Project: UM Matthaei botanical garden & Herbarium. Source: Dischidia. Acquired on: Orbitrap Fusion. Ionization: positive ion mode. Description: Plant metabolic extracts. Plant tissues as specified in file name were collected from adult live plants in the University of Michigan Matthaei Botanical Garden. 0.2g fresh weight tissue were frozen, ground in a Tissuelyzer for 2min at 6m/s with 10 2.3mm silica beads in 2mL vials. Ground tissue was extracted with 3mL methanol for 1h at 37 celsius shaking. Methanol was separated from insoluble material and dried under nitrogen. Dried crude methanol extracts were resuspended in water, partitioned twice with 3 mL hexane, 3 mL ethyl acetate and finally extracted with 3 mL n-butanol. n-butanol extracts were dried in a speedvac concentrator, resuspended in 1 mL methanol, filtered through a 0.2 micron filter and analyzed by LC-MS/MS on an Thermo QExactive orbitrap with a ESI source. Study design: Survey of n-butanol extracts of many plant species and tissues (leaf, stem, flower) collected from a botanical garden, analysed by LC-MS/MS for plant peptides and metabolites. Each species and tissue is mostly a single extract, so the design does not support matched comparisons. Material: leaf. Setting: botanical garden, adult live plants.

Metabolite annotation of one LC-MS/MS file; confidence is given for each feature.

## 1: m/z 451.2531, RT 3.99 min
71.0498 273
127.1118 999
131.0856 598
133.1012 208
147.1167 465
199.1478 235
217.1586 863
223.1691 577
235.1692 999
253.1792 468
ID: Ion formula C21H39O10+; adduct and structure open. Estimated probability 0.98.
Peak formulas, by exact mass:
  71.0498 C4H7O+
  127.1118 C8H15O+
  131.0856 C10H11+
  133.1012 C10H13+
  147.1167 C11H15+
  199.1478 C15H19+
  217.1586 C15H21O+
  223.1691 C14H23O2+
  235.1692 C15H23O2+
  253.1792 C15H25O3+ (C6H14O7 lost)

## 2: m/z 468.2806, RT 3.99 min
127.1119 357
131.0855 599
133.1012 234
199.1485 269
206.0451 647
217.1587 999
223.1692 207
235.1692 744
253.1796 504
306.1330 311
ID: Ion formula C21H42NO10+; adduct and structure open. Estimated probability 1.00.
Peak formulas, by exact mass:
  127.1119 C8H15O+
  131.0855 C10H11+
  133.1012 C10H13+
  199.1485 C15H19+
  206.0451 C10H8NO4+
  217.1587 C15H21O+
  223.1692 C14H23O2+
  235.1692 C15H23O2+
  253.1796 C15H25O3+

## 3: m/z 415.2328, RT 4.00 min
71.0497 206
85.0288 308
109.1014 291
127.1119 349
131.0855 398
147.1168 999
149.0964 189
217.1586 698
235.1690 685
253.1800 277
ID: C21H35O8+; most likely C21H34O8 as [M+H]+. No structure assigned. Estimated probability 0.72.
Peak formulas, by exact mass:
  71.0497 C4H7O+
  85.0288 C4H5O2+
  109.1014 C8H13+
  127.1119 C8H15O+
  131.0855 C10H11+
  147.1168 C11H15+
  149.0964 C10H13O+
  217.1586 C15H21O+ (C6H14O7 lost)
  235.1690 C15H23O2+ (C6H12O6 lost)
  253.1800 C15H25O3+ (C6H10O5 lost)

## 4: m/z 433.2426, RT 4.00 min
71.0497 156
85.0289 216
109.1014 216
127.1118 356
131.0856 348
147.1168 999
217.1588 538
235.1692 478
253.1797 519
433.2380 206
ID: Ion formula C21H37O9+; adduct and structure open. Estimated probability 1.00.
Peak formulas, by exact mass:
  71.0497 C4H7O+
  85.0289 C4H5O2+
  109.1014 C8H13+
  127.1118 C8H15O+
  131.0856 C10H11+
  147.1168 C11H15+
  217.1588 C15H21O+
  235.1692 C15H23O2+ (C6H14O7 lost)
  253.1797 C15H25O3+ (C6H12O6 lost)

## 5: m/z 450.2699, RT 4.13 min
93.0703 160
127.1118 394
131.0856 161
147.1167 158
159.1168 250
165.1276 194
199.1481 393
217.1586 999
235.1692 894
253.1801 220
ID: C21H40NO9+; most likely C21H36O9 as [M+NH4]+. No structure assigned. Estimated probability 0.96.
Peak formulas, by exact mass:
  93.0703 C7H9+
  127.1118 C8H15O+
  131.0856 C10H11+
  147.1167 C11H15+
  159.1168 C12H15+
  165.1276 C11H17O+
  199.1481 C15H19+
  217.1586 C15H21O+
  235.1692 C15H23O2+
  253.1801 C15H25O3+ (C6H15NO6 lost)

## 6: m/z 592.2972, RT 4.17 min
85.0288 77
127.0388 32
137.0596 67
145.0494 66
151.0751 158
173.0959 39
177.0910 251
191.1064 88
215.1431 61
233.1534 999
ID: C27H46NO13+; most likely C27H42O13 as [M+NH4]+. No structure assigned. Class: Prenol lipids. Estimated probability 0.91.
Peak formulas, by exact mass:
  85.0288 C4H5O2+
  137.0596 C8H9O2+
  145.0494 C6H9O4+
  151.0751 C9H11O2+
  177.0910 C11H13O2+
  191.1064 C12H15O2+
  215.1431 C15H19O+
  233.1534 C15H21O2+

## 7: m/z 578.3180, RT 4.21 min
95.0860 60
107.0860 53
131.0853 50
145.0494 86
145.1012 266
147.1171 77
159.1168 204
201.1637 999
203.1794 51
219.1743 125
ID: C27H48NO12+; most likely C27H44O12 as [M+NH4]+. No structure assigned. Estimated probability 0.99.
Peak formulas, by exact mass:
  95.0860 C7H11+
  107.0860 C8H11+
  131.0853 C10H11+
  145.0494 C6H9O4+
  145.1012 C11H13+
  147.1171 C11H15+
  159.1168 C12H15+
  201.1637 C15H21+
  203.1794 C15H23+
  219.1743 C15H23O+

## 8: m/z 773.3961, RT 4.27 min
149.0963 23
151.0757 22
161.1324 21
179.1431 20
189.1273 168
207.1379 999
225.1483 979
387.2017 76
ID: Ion formula C38H61O16+; adduct and structure open. Estimated probability 0.97.
Peak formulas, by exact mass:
  189.1273 C13H17O+
  207.1379 C13H19O2+
  225.1483 C13H21O3+
  387.2017 C19H31O8+

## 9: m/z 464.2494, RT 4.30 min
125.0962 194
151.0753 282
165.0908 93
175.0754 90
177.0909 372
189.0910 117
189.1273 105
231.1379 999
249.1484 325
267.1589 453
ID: C21H38NO10+; most likely C21H34O10 as [M+NH4]+. No structure assigned. Estimated probability 0.99.
Peak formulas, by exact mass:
  125.0962 C8H13O+
  151.0753 C9H11O2+
  165.0908 C10H13O2+
  175.0754 C11H11O2+
  177.0909 C11H13O2+
  189.0910 C12H13O2+
  189.1273 C13H17O+
  231.1379 C15H19O2+
  249.1484 C15H21O3+
  267.1589 C15H23O4+ (C6H15NO6 lost)

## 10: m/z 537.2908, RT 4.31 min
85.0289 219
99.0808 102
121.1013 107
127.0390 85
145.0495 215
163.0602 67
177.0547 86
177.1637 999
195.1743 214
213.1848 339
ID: Ion formula C25H45O12+; adduct and structure open. Estimated probability 0.99.
Peak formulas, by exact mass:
  85.0289 C4H5O2+
  99.0808 C6H11O+
  121.1013 C9H13+
  127.0390 C6H7O3+
  145.0495 C6H9O4+
  163.0602 C6H11O5+
  177.0547 C10H9O3+
  177.1637 C13H21+
  195.1743 C13H23O+
  213.1848 C13H25O2+

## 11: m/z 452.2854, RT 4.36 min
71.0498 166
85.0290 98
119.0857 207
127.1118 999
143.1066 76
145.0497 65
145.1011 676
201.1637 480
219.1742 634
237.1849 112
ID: C21H42NO9+; most likely C21H38O9 as [M+NH4]+. No structure assigned. Estimated probability 0.99.
Peak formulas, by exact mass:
  71.0498 C4H7O+
  85.0290 C4H5O2+
  119.0857 C9H11+
  127.1118 C8H15O+
  143.1066 C8H15O2+
  145.0497 C6H9O4+
  145.1011 C11H13+
  201.1637 C15H21+
  219.1742 C15H23O+
  237.1849 C15H25O2+

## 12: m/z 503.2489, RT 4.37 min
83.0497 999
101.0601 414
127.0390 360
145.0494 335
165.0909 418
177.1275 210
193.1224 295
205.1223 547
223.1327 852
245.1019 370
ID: Ion formula C24H39O11+; adduct and structure open. Estimated probability 0.99.
Peak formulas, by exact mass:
  83.0497 C5H7O+
  101.0601 C5H9O2+
  127.0390 C6H7O3+
  145.0494 C6H9O4+
  165.0909 C10H13O2+
  177.1275 C12H17O+
  193.1224 C12H17O2+
  205.1223 C13H17O2+
  223.1327 C13H19O3+
  245.1019 C11H17O6+

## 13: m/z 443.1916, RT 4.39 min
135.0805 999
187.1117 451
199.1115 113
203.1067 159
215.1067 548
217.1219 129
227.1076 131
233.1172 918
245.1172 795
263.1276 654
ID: C21H31O10+; most likely C21H30O10 as [M+H]+. No structure assigned. Estimated probability 0.97.
Peak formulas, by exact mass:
  135.0805 C9H11O+
  187.1117 C13H15O+
  199.1115 C14H15O+
  203.1067 C13H15O2+
  215.1067 C14H15O2+
  217.1219 C14H17O2+
  227.1076 C15H15O2+
  233.1172 C14H17O3+
  245.1172 C15H17O3+ (C6H14O7 lost)
  263.1276 C15H19O4+ (C6H12O6 lost)
Ranked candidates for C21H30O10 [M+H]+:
  CC(C=CC1(O)C(C)=CC(=O)CC1(C)COC1OC(CO)C(O)C(O)C1O)=CC(=O)O, p=0.08
  CC(C=CC1(O)C(COC2OC(CO)C(O)C(O)C2O)=CC(=O)CC1(C)C)=CC(=O)O, p=0.05
  other, p=0.87

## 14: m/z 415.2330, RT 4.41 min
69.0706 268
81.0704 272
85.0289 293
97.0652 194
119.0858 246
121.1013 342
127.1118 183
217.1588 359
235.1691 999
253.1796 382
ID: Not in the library, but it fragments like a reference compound (CC(=O)CCC1=C(C)C(OC2OC(CO)C(O)C(O)C2O)C(O)CC1(C)C) offset by +26.0157 = +C2H2. That gives C21H34O8 ([M+H]+). The formula is firmer than the structure.
Peak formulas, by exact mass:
  81.0704 C6H9+
  85.0289 C4H5O2+
  119.0858 C9H11+
  121.1013 C9H13+
  217.1588 C15H21O+ (C6H14O7 lost)
  235.1691 C15H23O2+ (C6H12O6 lost)
  253.1796 C15H25O3+ (C6H10O5 lost)

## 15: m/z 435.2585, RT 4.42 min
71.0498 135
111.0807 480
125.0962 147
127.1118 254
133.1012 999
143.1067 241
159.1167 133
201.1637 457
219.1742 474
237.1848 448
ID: C21H39O9+; most likely C21H38O9 as [M+H]+. No structure assigned. Estimated probability 0.93.
Peak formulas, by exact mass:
  71.0498 C4H7O+
  111.0807 C7H11O+
  125.0962 C8H13O+
  127.1118 C8H15O+
  133.1012 C10H13+
  143.1067 C8H15O2+
  159.1167 C12H15+
  201.1637 C15H21+
  219.1742 C15H23O+
  237.1848 C15H25O2+ (C6H14O7 lost)

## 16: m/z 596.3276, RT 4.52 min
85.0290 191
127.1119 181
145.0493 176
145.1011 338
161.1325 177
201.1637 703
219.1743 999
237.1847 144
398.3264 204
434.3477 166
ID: Ion formula C27H50NO13+; adduct and structure open. Estimated probability 1.00.
Peak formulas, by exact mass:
  85.0290 C4H5O2+
  127.1119 C8H15O+
  145.0493 C6H9O4+
  145.1011 C11H13+
  161.1325 C12H17+
  201.1637 C15H21+
  219.1743 C15H23O+
  237.1847 C15H25O2+
  398.3264 C23H44NO4+ (C4H6O9 lost)
  434.3477 C23H48NO6+ (C4H2O7 lost)

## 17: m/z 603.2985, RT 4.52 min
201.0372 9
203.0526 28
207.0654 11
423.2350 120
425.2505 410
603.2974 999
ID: C27H48NaO13+; most likely C27H48O13 as [M+Na]+. No structure assigned. Estimated probability 0.98.
Peak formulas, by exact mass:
  203.0526 C6H12NaO6+
  423.2350 C21H36NaO7+ (C6H12O6 lost)
  425.2505 C21H38NaO7+ (C6H10O6 lost)
  603.2974 C27H48NaO13+ precursor
Ranked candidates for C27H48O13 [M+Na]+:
  C=CC(C)(CCC=C(C)CCC(OC1OC(CO)C(O)C(O)C1O)C(C)(C)O)OC1OC(CO)C(O)C(O)C1O (in silico), p=0.13
  C=CC(C)(CCC=C(C)CCC(O)C(C)(C)OC1OC(CO)C(O)C(O)C1O)OC1OC(CO)C(O)C(O)C1O (in silico), p=0.05
  other, p=0.82

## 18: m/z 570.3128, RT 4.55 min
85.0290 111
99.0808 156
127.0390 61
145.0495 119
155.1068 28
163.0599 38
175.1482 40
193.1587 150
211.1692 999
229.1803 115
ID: Level 3: related to the [M+NH4]+ ion of a known compound, CC1CCC2(O1)C(C)(C)CC(OC1OC(COC3OCC(O)(CO)C3O)C(O)C(O)C1O)CC2(C)O, with +CH2O (+30.0106 Da). Likely C25H44O13, observed as [M+NH4]+. The formula is firmer than the structure.
Peak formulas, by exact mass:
  85.0290 C4H5O2+
  99.0808 C6H11O+
  127.0390 C6H7O3+
  145.0495 C6H9O4+
  155.1068 C9H15O2+
  163.0599 C6H11O5+
  175.1482 C13H19+
  193.1587 C13H21O+
  211.1692 C13H23O2+
  229.1803 C13H25O3+

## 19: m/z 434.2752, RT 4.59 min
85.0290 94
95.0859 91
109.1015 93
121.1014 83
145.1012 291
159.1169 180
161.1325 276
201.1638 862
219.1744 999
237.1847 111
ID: Level 3: related to the [M+NH4]+ ion of Atractyloside A, CC(C)(OC1OC(CO)C(O)C(O)C1O)C1CCC(O)(CO)C2CC(=O)C(C)(O)C2C1, with -O2 (-31.9898 Da). Likely C21H36O8, observed as [M+NH4]+. The formula is firmer than the structure.
Peak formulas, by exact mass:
  85.0290 C4H5O2+
  95.0859 C7H11+
  109.1015 C8H13+
  121.1014 C9H13+
  145.1012 C11H13+
  159.1169 C12H15+
  161.1325 C12H17+
  201.1638 C15H21+
  219.1744 C15H23O+
  237.1847 C15H25O2+ (C6H15NO6 lost)

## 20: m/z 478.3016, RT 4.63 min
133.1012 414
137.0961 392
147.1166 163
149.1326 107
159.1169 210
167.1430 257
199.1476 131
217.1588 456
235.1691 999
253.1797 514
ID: C23H44NO9+; most likely C23H40O9 as [M+NH4]+. No structure assigned. Estimated probability 0.96.
Peak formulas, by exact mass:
  133.1012 C10H13+
  137.0961 C9H13O+
  147.1166 C11H15+
  149.1326 C11H17+
  159.1169 C12H15+
  167.1430 C11H19O+
  199.1476 C15H19+
  217.1588 C15H21O+
  235.1691 C15H23O2+
  253.1797 C15H25O3+

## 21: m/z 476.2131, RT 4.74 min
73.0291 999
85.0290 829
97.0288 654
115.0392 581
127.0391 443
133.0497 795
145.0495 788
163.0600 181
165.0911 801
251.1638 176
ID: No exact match. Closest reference: Glucopyranoside, 2-phenylethyl 2-O-beta-D-xylopyranosyl-, OCC1OC(OCCc2ccccc2)C(OC2OCC(O)C(O)C2O)C(O)C1O ([M+NH4]+ 434.2021), shifted by +42.0106 (+C2H2O). Ion C21H34NO11+, neutral C21H30O11. Treat the relationship as a lead only.
Peak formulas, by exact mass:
  73.0291 C3H5O2+
  85.0290 C4H5O2+
  97.0288 C5H5O2+
  115.0392 C5H7O3+
  127.0391 C6H7O3+
  133.0497 C5H9O4+
  145.0495 C6H9O4+
  163.0600 C6H11O5+

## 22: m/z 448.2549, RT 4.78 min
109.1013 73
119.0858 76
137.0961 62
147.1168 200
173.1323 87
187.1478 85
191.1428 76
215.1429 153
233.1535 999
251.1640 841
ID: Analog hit: Atractyloside A | CC(C)(OC1OC(CO)C(O)C(O)C1O)C1CCC(O)(CO)C2CC(=O)C(C)(O)C2C1 | [M+NH4]+ | delta -18.0106 | -H2O. Ion formula C21H38NO9+. The scaffold is a hypothesis.
Peak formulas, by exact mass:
  109.1013 C8H13+
  119.0858 C9H11+
  147.1168 C11H15+
  173.1323 C13H17+
  187.1478 C14H19+
  191.1428 C13H19O+
  215.1429 C15H19O+
  233.1535 C15H21O2+
  251.1640 C15H23O3+ (C6H15NO6 lost)

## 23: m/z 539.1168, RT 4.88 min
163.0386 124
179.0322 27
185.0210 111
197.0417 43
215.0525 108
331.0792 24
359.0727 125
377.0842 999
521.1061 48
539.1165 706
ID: C25H24O12, seen as [M+Na]+. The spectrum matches Isochlorogenic acid A, O=C(C=Cc1ccc(O)c(O)c1)OC1CC(O)(C(=O)O)CC(OC(=O)C=Cc2ccc(O)c(O)c2)C1O (MSI level 2).
Peak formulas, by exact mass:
  163.0386 C9H7O3+ caffeoyl acylium
  179.0322 C7H8NaO4+
  185.0210 C9H6NaO3+
  197.0417 C7H10NaO5+
  215.0525 C7H12NaO6+
  331.0792 C15H16NaO7+
  359.0727 C16H16NaO8+ (C9H8O4 lost)
  377.0842 C16H18NaO9+ (C9H6O3 lost)
  521.1061 C25H22NaO11+ (H2O lost)
  539.1165 C25H24NaO12+ precursor

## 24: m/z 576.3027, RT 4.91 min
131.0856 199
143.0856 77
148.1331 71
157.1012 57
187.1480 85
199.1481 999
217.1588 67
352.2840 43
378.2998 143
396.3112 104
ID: C27H46NO12+; most likely C27H42O12 as [M+NH4]+. No structure assigned. Estimated probability 0.99.
Peak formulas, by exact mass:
  131.0856 C10H11+
  143.0856 C11H11+
  157.1012 C12H13+
  187.1480 C14H19+
  199.1481 C15H19+
  217.1588 C15H21O+
  352.2840 C21H38NO3+
  378.2998 C23H40NO3+ (C4H6O9 lost)
  396.3112 C23H42NO4+ (C4H4O8 lost)

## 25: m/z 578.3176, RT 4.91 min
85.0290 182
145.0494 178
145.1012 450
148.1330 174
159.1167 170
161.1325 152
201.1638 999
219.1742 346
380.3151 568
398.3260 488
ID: Ion formula C27H48NO12+; adduct and structure open. Estimated probability 1.00.
Peak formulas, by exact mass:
  85.0290 C4H5O2+
  145.0494 C6H9O4+
  145.1012 C11H13+
  159.1167 C12H15+
  161.1325 C12H17+
  201.1638 C15H21+
  219.1742 C15H23O+
  380.3151 C23H42NO3+ (C4H6O9 lost)
  398.3260 C23H44NO4+ (C4H4O8 lost)

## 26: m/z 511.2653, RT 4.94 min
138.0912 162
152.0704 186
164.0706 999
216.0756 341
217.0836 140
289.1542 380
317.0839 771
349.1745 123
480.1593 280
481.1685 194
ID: No annotation.

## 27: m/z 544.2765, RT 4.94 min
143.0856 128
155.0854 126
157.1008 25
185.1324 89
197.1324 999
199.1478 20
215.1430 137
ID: C26H42NO11+; most likely C26H38O11 as [M+NH4]+. No structure assigned. Estimated probability 0.97.
Peak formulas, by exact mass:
  143.0856 C11H11+
  155.0854 C12H11+
  185.1324 C14H17+
  197.1324 C15H17+
  215.1430 C15H19O+

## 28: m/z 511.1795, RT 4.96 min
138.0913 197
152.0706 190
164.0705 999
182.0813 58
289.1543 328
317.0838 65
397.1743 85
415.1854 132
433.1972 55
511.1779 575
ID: No confident match or formula.

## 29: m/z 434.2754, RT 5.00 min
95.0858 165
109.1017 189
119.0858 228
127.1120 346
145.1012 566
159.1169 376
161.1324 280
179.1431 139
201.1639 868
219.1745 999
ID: C21H40NO8+; most likely C21H36O8 as [M+NH4]+. No structure assigned. Estimated probability 0.96.
Peak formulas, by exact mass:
  95.0858 C7H11+
  109.1017 C8H13+
  119.0858 C9H11+
  127.1120 C8H15O+
  145.1012 C11H13+
  159.1169 C12H15+
  161.1324 C12H17+
  179.1431 C12H19O+
  201.1639 C15H21+
  219.1745 C15H23O+

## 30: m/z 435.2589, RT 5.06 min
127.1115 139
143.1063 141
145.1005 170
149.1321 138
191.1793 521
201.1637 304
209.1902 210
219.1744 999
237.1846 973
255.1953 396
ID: C21H39O9+; most likely C21H38O9 as [M+H]+. No structure assigned. Estimated probability 0.92.
Peak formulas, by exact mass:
  127.1115 C8H15O+
  143.1063 C8H15O2+
  145.1005 C11H13+
  149.1321 C11H17+
  191.1793 C14H23+
  201.1637 C15H21+
  209.1902 C14H25O+
  219.1744 C15H23O+
  237.1846 C15H25O2+ (C6H14O7 lost)
  255.1953 C15H27O3+ (C6H12O6 lost)
